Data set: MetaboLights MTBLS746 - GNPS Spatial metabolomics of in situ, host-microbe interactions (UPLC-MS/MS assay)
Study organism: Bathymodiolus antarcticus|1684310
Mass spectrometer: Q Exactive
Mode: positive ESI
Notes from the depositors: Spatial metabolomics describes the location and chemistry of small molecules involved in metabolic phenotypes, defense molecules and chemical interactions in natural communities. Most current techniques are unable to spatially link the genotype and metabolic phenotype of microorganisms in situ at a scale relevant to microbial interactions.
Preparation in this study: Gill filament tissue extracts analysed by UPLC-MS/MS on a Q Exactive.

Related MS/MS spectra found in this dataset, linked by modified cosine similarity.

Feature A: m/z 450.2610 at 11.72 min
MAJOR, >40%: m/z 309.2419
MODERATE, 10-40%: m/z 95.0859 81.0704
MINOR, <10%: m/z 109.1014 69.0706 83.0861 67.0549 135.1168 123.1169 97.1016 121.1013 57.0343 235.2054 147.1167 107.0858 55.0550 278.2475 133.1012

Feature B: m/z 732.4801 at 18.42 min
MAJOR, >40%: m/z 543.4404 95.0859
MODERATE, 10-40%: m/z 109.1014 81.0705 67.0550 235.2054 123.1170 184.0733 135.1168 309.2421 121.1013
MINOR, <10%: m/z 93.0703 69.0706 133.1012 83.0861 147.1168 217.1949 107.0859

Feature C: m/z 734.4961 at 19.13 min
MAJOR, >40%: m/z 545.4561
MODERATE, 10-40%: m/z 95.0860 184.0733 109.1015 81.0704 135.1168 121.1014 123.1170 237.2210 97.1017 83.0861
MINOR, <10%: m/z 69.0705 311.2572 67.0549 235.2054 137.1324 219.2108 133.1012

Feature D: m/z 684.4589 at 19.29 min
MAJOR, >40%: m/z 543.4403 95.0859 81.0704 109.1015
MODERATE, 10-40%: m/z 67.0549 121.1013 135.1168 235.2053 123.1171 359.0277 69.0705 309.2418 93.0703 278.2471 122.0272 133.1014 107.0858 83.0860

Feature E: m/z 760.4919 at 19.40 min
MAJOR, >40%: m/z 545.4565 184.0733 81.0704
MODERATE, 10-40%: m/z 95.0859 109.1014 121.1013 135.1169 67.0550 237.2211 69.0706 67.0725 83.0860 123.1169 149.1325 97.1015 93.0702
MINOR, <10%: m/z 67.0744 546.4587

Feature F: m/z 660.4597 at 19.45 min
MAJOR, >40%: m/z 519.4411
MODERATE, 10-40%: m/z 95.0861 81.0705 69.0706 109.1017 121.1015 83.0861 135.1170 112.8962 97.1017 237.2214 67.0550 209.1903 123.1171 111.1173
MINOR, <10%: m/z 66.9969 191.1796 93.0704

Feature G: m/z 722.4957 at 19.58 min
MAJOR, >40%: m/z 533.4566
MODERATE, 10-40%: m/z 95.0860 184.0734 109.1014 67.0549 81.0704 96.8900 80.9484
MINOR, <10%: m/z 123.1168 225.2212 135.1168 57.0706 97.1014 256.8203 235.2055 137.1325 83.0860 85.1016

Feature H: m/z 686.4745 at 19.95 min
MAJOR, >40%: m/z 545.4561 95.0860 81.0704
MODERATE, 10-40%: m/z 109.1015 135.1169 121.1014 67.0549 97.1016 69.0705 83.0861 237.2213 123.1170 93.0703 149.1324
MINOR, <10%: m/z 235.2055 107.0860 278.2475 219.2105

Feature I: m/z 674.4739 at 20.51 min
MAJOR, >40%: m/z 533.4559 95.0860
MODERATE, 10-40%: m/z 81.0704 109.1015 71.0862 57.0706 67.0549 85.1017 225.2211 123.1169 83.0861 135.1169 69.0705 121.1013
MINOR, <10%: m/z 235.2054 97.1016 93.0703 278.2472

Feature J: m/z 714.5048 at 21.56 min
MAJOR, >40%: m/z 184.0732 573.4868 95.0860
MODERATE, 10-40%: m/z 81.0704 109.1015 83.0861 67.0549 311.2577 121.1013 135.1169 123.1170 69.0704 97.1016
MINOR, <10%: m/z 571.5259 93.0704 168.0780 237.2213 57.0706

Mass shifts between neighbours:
H - I: 12.0005 (+C)
C - H: 48.0216 (+CH4O2)
H - F: 26.0148 (+C2H2)
H - A: 236.2135 (+C16H28O)
H - D: 2.0156 (+H2)
E - H: 74.0175 (+C6H2)
J - H: 28.0303 (+C2H4)
G - I: 48.0217 (+CH4O2)
C - B: 2.0160 (+H2)

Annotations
H: Fragments are those of a phosphatidylethanolamine. Mass fits PE 32:3, C37H68NO8P, as [M+H]+.
I: Level 3: PE 31:2 | C36H68NO8P | [M+H]+.
C: Peaks explained: 545.4561 C35H61O4+, 95.0860 C7H11+. Ion formula C38H73NO10P+; adduct and structure open. (p = 0.98)
F: phosphatidylethanolamine; PE 30:2; C35H66NO8P; [M+H]+.
A: Level 3: LPE 16:2 | C21H40NO7P | [M+H]+.
D: Fragment formulas: 109.1015 C8H13+, 95.0859 C7H11+, 81.0704 C6H9+, 67.0549 C5H7+. [M+H]+ of PE 32:4, C37H66NO8P (rule-based lipid annotation).
E: The ion is best explained as C43H71NO8P+.
J: Ion formula C39H73NO8P+; adduct and structure open.
G: Fragment formulas: 533.4566 C34H61O4+, 109.1014 C8H13+, 95.0860 C7H11+, 67.0549 C5H7+. phosphatidylglycerol (or its isomer BMP); PG 31:2; C37H69O10P; [M+NH4]+.
B: Fragments: 543.4404 C35H59O4+, 109.1014 C8H13+, 95.0859 C7H11+, 81.0705 C6H9+. Fragments are those of a phosphatidylglycerol (or its isomer BMP). Mass fits PG 32:4, C38H67O10P, as [M+NH4]+. Sum composition; the individual chains are not resolved.
